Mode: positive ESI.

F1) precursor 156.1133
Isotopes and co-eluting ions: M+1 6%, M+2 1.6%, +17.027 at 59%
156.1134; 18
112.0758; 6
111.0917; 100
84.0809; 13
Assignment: Ion formula C7H14N3O+; adduct and structure open. Class: Carboxylic acids and derivatives. (p = 0.98). Retention time: 6.1 min. CE 30.
Peak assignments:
m/z 84.0809 C5H10N+ (C2H4N2O lost)
m/z 111.0917 C6H11N2+ (CH3NO lost)
m/z 112.0758 C6H10NO+ (CH4N2 lost)
m/z 156.1134 C7H14N3O+ precursor

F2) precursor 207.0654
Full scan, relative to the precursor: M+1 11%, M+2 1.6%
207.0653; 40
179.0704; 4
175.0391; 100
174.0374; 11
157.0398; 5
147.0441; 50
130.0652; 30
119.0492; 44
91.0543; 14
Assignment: Ion formula C11H11O4+; adduct and structure open. Class: Cinnamic acids and derivatives. Possibly formed in the source. (p = 0.97). Retention time: 6.1 min. CE 30.
Peak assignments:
m/z 91.0543 C7H7+
m/z 119.0492 C8H7O+ (C3H4O3 lost)
m/z 147.0441 C9H7O2+ (C2H4O2 lost)
m/z 175.0391 C10H7O3+ (CH4O lost)
m/z 179.0704 C10H11O3+ (CO lost)
m/z 207.0653 C11H11O4+ precursor

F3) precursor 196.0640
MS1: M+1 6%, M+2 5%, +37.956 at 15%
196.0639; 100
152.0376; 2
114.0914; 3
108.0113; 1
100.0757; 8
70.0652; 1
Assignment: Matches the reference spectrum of MES. Formula C6H13NO4S, ion [M+H]+, structure O=S(=O)(O)CCN1CCOCC1. Retention time: 6.2 min. CE 30.
Peak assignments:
m/z 70.0652 C4H8N+
m/z 100.0757 C5H10NO+ methylene-morpholinium
m/z 108.0113 C2H6NO2S+ (C4H8O2 lost)
m/z 114.0914 C6H12NO+ (piece *CCN1CCOCC1)
m/z 152.0376 C4H10NO3S+ (C2H4O lost)
m/z 196.0639 C6H14NO4S+ precursor

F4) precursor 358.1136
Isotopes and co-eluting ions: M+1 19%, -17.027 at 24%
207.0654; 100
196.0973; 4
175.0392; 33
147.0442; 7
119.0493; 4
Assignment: Ion formula C15H20NO9+; adduct and structure open. (p = 0.99). Retention time: 6.1 min. CE 30.
Peak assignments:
m/z 119.0493 C8H7O+
m/z 147.0442 C9H7O2+
m/z 175.0392 C10H7O3+
m/z 196.0973 C10H14NO3+
m/z 207.0654 C11H11O4+

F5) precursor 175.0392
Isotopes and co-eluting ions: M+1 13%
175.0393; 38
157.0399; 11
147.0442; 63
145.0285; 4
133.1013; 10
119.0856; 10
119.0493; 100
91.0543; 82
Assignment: Ion formula C10H7O3+; adduct and structure open. Possibly formed in the source. (p = 1.00). Retention time: 6.0 min. CE 30.
Peak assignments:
m/z 91.0543 C7H7+ (C3O3 lost)
m/z 119.0493 C8H7O+ (C2O2 lost)
m/z 145.0285 C9H5O2+ (CH2O lost)
m/z 147.0442 C9H7O2+ (CO lost)
m/z 175.0393 C10H7O3+ precursor

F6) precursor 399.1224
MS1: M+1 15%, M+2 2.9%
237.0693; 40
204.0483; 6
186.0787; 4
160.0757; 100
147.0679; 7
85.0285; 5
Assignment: Likely formula C17H22N2O7S ([M+H]+, ion C17H23N2O7S+). (p = 0.99). Retention time: 6.1 min. CE 30.
Peak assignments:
m/z 85.0285 C4H5O2+
m/z 160.0757 C10H10NO+
m/z 204.0483 C11H10NOS+
m/z 237.0693 C11H13N2O2S+
Candidates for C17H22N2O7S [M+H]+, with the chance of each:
COc1cccc2[nH]cc(CC(=NO)SC3OC(CO)C(O)C(O)C3O)c12 0.49
not listed 0.51

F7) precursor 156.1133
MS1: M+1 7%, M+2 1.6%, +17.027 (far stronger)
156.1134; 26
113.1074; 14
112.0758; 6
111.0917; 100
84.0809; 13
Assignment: Ion formula C7H14N3O+; adduct and structure open. Class: Carboxylic acids and derivatives. (p = 0.99). Retention time: 6.1 min. CE 30.
Peak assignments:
m/z 84.0809 C5H10N+ (C2H4N2O lost)
m/z 111.0917 C6H11N2+ (CH3NO lost)
m/z 112.0758 C6H10NO+ (CH4N2 lost)
m/z 113.1074 C6H13N2+ (HNCO lost)
m/z 156.1134 C7H14N3O+ precursor

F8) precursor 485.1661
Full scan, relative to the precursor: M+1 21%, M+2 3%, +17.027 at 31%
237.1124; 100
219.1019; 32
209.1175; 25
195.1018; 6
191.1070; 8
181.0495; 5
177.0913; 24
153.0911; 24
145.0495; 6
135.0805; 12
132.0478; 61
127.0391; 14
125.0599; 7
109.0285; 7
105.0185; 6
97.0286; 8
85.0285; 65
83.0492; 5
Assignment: Likely formula C22H28O12 ([M+H]+, ion C22H29O12+). (p = 0.94). Retention time: 6.0 min. CE 30.
Peak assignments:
m/z 83.0492 C5H7O+
m/z 85.0285 C4H5O2+
m/z 97.0286 C5H5O2+
m/z 105.0185 C3H5O4+
m/z 109.0285 C6H5O2+
m/z 125.0599 C7H9O2+
m/z 127.0391 C6H7O3+
m/z 135.0805 C9H11O+
m/z 145.0495 C6H9O4+
m/z 153.0911 C9H13O2+
m/z 177.0913 C11H13O2+
m/z 181.0495 C9H9O4+
m/z 191.1070 C12H15O2+
m/z 195.1018 C11H15O3+
m/z 209.1175 C12H17O3+
m/z 219.1019 C13H15O3+
m/z 237.1124 C13H17O4+

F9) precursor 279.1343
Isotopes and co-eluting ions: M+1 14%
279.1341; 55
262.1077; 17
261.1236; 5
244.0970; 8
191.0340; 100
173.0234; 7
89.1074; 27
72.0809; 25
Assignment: Likely formula C14H18N2O4 ([M+H]+, ion C14H19N2O4+). Class: Cinnamic acids and derivatives. (p = 0.99). Retention time: 6.1 min. CE 30.
Peak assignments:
m/z 72.0809 C4H10N+
m/z 89.1074 C4H13N2+
m/z 191.0340 C10H7O4+ (C4H12N2 lost)
m/z 244.0970 C14H14NO3+ (H2O + NH3 lost)
m/z 261.1236 C14H17N2O3+ (H2O lost)
m/z 262.1077 C14H16NO4+ (NH3 lost)
m/z 279.1341 C14H19N2O4+ precursor
Candidates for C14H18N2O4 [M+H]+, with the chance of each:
NCCCCNC(=O)C=Cc1ccc(O)c(C(=O)O)c1 (in silico) 0.12
not listed 0.88

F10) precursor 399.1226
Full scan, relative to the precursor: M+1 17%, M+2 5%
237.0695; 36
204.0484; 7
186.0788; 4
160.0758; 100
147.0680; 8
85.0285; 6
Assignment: Likely formula C17H22N2O7S ([M+H]+, ion C17H23N2O7S+). (p = 0.99). Retention time: 6.0 min. CE 30.
Peak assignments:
m/z 85.0285 C4H5O2+
m/z 160.0758 C10H10NO+
m/z 204.0484 C11H10NOS+
m/z 237.0695 C11H13N2O2S+
Candidates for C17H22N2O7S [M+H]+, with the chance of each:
COc1cccc2[nH]cc(CC(=NO)SC3OC(CO)C(O)C(O)C3O)c12 0.49
not listed 0.51

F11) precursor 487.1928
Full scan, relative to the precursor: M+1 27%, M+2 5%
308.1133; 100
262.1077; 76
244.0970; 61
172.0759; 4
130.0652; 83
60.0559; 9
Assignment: Ion formula C21H31N2O11+; adduct and structure open. (p = 1.00). Retention time: 6.1 min. CE 30.
Peak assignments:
m/z 130.0652 C9H8N+
m/z 172.0759 C11H10NO+
m/z 244.0970 C14H14NO3+
m/z 262.1077 C14H16NO4+
m/z 308.1133 C15H18NO6+

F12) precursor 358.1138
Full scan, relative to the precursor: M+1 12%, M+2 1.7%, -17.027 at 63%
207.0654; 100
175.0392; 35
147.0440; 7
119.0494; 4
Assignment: Ion formula C15H20NO9+; adduct and structure open. Class: Cinnamic acids and derivatives. (p = 0.99). Retention time: 6.0 min. CE 30.
Peak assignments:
m/z 119.0494 C8H7O+
m/z 147.0440 C9H7O2+
m/z 175.0392 C10H7O3+
m/z 207.0654 C11H11O4+

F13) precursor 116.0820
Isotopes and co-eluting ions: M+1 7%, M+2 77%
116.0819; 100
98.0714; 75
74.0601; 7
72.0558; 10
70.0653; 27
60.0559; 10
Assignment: Likely formula C4H9N3O ([M+H]+, ion C4H10N3O+). (p = 0.72). Retention time: 6.1 min. CE 30.
Peak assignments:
m/z 74.0601 C3H8NO+ (CH2N2 lost)
m/z 98.0714 C4H8N3+ (H2O lost)
m/z 116.0819 C4H10N3O+ precursor
Candidates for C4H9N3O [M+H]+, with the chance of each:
2-amino-1,4,5,6-tetrahydropyrimidin-6-ol, NC1=NCCC(O)N1 0.34
2-(3-oxopropyl)guanidine, NC(N)=NCCC=O 0.04
not listed 0.62

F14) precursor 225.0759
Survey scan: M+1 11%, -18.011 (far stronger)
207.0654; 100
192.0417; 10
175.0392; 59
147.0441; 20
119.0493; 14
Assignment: Level 2: Sinapic acid | C11H12O5 | [M+H]+ | COc1cc(C=CC(=O)O)cc(OC)c1O. Class: Phenylpropanoids and polyketides > Cinnamic acids and derivatives. Retention time: 6.0 min. CE 30.
Peak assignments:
m/z 119.0493 C8H7O+
m/z 147.0441 C9H7O2+ coumaroyl acylium
m/z 175.0392 C10H7O3+ (CH6O2 lost)
m/z 192.0417 C10H8O4+•
m/z 207.0654 C11H11O4+ (H2O lost)

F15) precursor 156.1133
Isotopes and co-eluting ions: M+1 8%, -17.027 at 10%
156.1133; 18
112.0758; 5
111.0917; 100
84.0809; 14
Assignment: Ion formula C7H14N3O+; adduct and structure open. Class: Carboxylic acids and derivatives. (p = 0.98). Retention time: 6.0 min. CE 30.
Peak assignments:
m/z 84.0809 C5H10N+ (C2H4N2O lost)
m/z 111.0917 C6H11N2+ (CH3NO lost)
m/z 112.0758 C6H10NO+ (CH4N2 lost)
m/z 156.1133 C7H14N3O+ precursor

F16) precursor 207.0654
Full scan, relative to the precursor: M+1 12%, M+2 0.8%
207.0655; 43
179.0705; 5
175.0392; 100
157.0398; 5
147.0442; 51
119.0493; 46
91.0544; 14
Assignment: Ion formula C11H11O4+; adduct and structure open. Possibly formed in the source. (p = 1.00). Retention time: 6.0 min. CE 30.
Peak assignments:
m/z 91.0544 C7H7+
m/z 119.0493 C8H7O+ (C3H4O3 lost)
m/z 147.0442 C9H7O2+ (C2H4O2 lost)
m/z 175.0392 C10H7O3+ (CH4O lost)
m/z 179.0705 C10H11O3+ (CO lost)
m/z 207.0655 C11H11O4+ precursor

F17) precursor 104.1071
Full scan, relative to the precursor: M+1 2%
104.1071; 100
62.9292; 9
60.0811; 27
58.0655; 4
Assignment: [M]+ of C5H14NO: Choline, C[N+](C)(C)CCO. Class: Organonitrogen compounds. (p = 0.91). Retention time: 6.0 min. CE 30.
Peak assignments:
m/z 58.0655 C3H8N+ dimethyliminium
m/z 60.0811 C3H10N+ protonated trimethylamine
m/z 104.1071 C5H14NO+ precursor
Candidates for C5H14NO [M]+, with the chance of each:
Choline, C[N+](C)(C)CCO 0.91
not listed 0.09

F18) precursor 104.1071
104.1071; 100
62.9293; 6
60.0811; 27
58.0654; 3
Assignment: [M]+ of C5H14NO: Choline, C[N+](C)(C)CCO. Class: Organonitrogen compounds. (p = 0.92). Retention time: 6.0 min. CE 30.
Peak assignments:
m/z 58.0654 C3H8N+ dimethyliminium
m/z 60.0811 C3H10N+ protonated trimethylamine
m/z 104.1071 C5H14NO+ precursor
Candidates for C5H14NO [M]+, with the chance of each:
Choline, C[N+](C)(C)CCO 0.92
not listed 0.08

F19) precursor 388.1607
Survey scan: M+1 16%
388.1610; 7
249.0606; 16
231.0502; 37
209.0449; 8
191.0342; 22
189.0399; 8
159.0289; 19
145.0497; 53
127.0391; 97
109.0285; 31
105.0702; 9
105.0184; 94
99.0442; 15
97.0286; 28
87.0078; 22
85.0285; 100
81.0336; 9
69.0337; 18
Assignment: Likely formula C17H22O9 ([M+NH4]+, ion C17H26NO9+). Class: Organooxygen compounds. (p = 0.99). Retention time: 6.0 min. CE 30.
Peak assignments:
m/z 69.0337 C4H5O+
m/z 81.0336 C5H5O+
m/z 85.0285 C4H5O2+
m/z 87.0078 C3H3O3+
m/z 97.0286 C5H5O2+
m/z 99.0442 C5H7O2+
m/z 105.0184 C3H5O4+
m/z 105.0702 C8H9+
m/z 109.0285 C6H5O2+
m/z 127.0391 C6H7O3+
m/z 145.0497 C6H9O4+
m/z 159.0289 C6H7O5+
m/z 189.0399 C7H9O6+
m/z 191.0342 C10H7O4+
m/z 209.0449 C10H9O5+
m/z 231.0502 C9H11O7+
m/z 249.0606 C9H13O8+
m/z 388.1610 C17H26NO9+ precursor
Candidates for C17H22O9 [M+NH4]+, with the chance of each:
O=C(O)CC(=O)OCC1OC(OCCc2ccccc2)C(O)C(O)C1O (in silico) 0.15
not listed 0.85

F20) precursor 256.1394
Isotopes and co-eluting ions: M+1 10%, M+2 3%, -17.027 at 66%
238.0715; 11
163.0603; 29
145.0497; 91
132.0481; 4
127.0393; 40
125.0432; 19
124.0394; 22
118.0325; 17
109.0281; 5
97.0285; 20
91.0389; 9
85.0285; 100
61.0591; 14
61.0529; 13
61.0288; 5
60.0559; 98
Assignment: Ion formula C9H22NO7+; adduct and structure open. Class: Organooxygen compounds. (p = 1.00). Retention time: 6.2 min. CE 30.
Peak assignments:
m/z 61.0288 C2H5O2+
m/z 85.0285 C4H5O2+
m/z 91.0389 C3H7O3+
m/z 97.0285 C5H5O2+
m/z 109.0281 C6H5O2+
m/z 127.0393 C6H7O3+
m/z 145.0497 C6H9O4+
m/z 163.0603 C6H11O5+ (C3H11NO2 lost)

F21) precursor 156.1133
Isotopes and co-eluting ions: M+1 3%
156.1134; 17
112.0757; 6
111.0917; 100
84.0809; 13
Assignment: Likely formula C7H13N3O ([M+H]+, ion C7H14N3O+). Class: Carboxylic acids and derivatives. (p = 0.71). Retention time: 6.0 min. CE 30.
Peak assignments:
m/z 84.0809 C5H10N+ (C2H4N2O lost)
m/z 111.0917 C6H11N2+ (CH3NO lost)
m/z 112.0757 C6H10NO+ (CH4N2 lost)
m/z 156.1134 C7H14N3O+ precursor

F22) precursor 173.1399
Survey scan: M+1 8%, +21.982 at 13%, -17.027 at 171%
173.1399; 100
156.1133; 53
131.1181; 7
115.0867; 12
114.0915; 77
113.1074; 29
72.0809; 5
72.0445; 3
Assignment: C7H16N4O, seen as [M+H]+. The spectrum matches Acetylagmatine, N(CCCCN=C(N)N)C(C)=O (MSI level 2). Retention time: 6.1 min. CE 30.
Peak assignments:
m/z 113.1074 C6H13N2+ (CH4N2O lost)
m/z 114.0915 C6H12NO+ (piece *CCCCNC(C)=O)
m/z 115.0867 C5H11N2O+ (C2H6N2 lost)
m/z 131.1181 C6H15N2O+ (CH2N2 lost)
m/z 156.1133 C7H14N3O+ (NH3 lost)
m/z 173.1399 C7H17N4O+ precursor

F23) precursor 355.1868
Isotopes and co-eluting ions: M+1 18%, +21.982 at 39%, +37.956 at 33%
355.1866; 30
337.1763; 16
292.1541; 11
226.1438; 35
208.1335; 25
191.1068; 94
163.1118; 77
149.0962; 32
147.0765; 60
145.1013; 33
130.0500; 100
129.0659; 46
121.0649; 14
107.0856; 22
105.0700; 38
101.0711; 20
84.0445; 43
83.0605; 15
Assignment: Likely formula C17H26N2O6 ([M+H]+, ion C17H27N2O6+). Class: Carboxylic acids and derivatives. (p = 0.78). Retention time: 6.1 min. CE 30.
Peak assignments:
m/z 83.0605 C4H7N2+
m/z 84.0445 C4H6NO+
m/z 101.0711 C4H9N2O+
m/z 105.0700 C8H9+
m/z 107.0856 C8H11+
m/z 121.0649 C8H9O+
m/z 129.0659 C5H9N2O2+
m/z 130.0500 C5H8NO3+
m/z 145.1013 C11H13+
m/z 147.0765 C5H11N2O3+
m/z 149.0962 C10H13O+
m/z 163.1118 C11H15O+
m/z 191.1068 C12H15O2+
m/z 208.1335 C12H18NO2+
m/z 226.1438 C12H20NO3+
m/z 292.1541 C16H22NO4+ (CH5NO2 lost)
m/z 337.1763 C17H25N2O5+ (H2O lost)
m/z 355.1866 C17H27N2O6+ precursor

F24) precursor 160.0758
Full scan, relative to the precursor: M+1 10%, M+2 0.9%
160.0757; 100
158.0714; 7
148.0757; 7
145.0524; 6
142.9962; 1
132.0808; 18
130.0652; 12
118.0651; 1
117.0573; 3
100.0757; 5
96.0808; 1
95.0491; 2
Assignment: Ion formula C10H10NO+; adduct and structure open. (p = 1.00). Retention time: 6.0 min. CE 30.
Peak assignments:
m/z 95.0491 C6H7O+ (C4H3N lost)
m/z 117.0573 C8H7N+•
m/z 118.0651 C8H8N+ (C2H2O lost)
m/z 130.0652 C9H8N+ (CH2O lost)
m/z 132.0808 C9H10N+ (CO lost)
m/z 145.0524 C9H7NO+•

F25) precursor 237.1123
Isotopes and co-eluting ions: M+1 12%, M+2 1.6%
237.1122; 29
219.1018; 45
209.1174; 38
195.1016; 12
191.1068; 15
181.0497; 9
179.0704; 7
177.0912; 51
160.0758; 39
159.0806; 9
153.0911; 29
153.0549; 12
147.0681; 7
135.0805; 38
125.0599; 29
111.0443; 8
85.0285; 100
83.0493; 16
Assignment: Ion formula C13H17O4+; adduct and structure open. (p = 0.99). Retention time: 6.1 min. CE 30.
Peak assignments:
m/z 83.0493 C5H7O+
m/z 85.0285 C4H5O2+
m/z 111.0443 C6H7O2+
m/z 125.0599 C7H9O2+
m/z 135.0805 C9H11O+
m/z 153.0549 C8H9O3+ (C5H8O lost)
m/z 153.0911 C9H13O2+ (C4H4O2 lost)
m/z 159.0806 C11H11O+ (C2H6O3 lost)
m/z 177.0912 C11H13O2+ (C2H4O2 lost)
m/z 179.0704 C10H11O3+ (C3H6O lost)
m/z 181.0497 C9H9O4+ (C4H8 lost)
m/z 191.1068 C12H15O2+ (CH2O2 lost)
m/z 195.1016 C11H15O3+ (C2H2O lost)
m/z 209.1174 C12H17O3+ (CO lost)
m/z 219.1018 C13H15O3+ (H2O lost)
m/z 237.1122 C13H17O4+ precursor

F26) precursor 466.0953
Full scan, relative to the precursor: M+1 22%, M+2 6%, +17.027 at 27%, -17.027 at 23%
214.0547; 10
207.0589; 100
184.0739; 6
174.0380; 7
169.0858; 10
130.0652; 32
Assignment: Likely formula C16H20N2O9S2 ([M+NH4]+, ion C16H24N3O9S2+). Class: Organooxygen compounds. (p = 0.93). Retention time: 6.1 min. CE 30.
Peak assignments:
m/z 130.0652 C9H8N+
m/z 169.0858 C9H13O3+
m/z 174.0380 C10H8NS+
m/z 207.0589 C10H11N2OS+
Candidates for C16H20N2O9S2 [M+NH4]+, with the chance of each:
Indolylmethyl glucosinolate, O=S(=O)(O)ON=C(Cc1c[nH]c2ccccc12)SC1OC(CO)C(O)C(O)C1O 0.30
O=S(=O)(O)ON=C(Cc1cc2ccccc2[nH]1)SC1OC(CO)C(O)C(O)C1O 0.05
not listed 0.65

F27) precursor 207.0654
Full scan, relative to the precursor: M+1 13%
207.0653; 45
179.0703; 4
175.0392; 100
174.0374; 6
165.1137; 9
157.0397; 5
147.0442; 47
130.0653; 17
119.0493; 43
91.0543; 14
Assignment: Ion formula C11H11O4+; adduct and structure open. Class: Cinnamic acids and derivatives. (p = 1.00). Retention time: 6.1 min. CE 30.
Peak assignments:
m/z 91.0543 C7H7+
m/z 119.0493 C8H7O+ (C3H4O3 lost)
m/z 147.0442 C9H7O2+ (C2H4O2 lost)
m/z 175.0392 C10H7O3+ (CH4O lost)
m/z 179.0703 C10H11O3+ (CO lost)
m/z 207.0653 C11H11O4+ precursor

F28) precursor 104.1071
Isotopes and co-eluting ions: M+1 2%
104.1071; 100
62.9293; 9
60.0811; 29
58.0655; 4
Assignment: [M]+ of C5H14NO: Choline, C[N+](C)(C)CCO. (p = 0.91). Retention time: 6.1 min. CE 30.
Peak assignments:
m/z 58.0655 C3H8N+ dimethyliminium
m/z 60.0811 C3H10N+ protonated trimethylamine
m/z 104.1071 C5H14NO+ precursor
Candidates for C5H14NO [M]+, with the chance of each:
Choline, C[N+](C)(C)CCO 0.91
not listed 0.09

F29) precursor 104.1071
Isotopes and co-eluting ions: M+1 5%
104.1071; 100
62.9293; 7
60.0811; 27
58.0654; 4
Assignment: [M]+ of C5H14NO: Choline, C[N+](C)(C)CCO. (p = 0.91). Retention time: 6.2 min. CE 30.
Peak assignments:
m/z 58.0654 C3H8N+ dimethyliminium
m/z 60.0811 C3H10N+ protonated trimethylamine
m/z 104.1071 C5H14NO+ precursor
Candidates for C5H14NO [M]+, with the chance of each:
Choline, C[N+](C)(C)CCO 0.91
not listed 0.09

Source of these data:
Source: Arabidopsis thaliana
MS platform: Thermo Q Exactive HF hybrid Orbitrap
Material: plant tissue
Method: HILIC amide, positive mode
Data set: Arabidopsis Nit1 knockout metabolomics
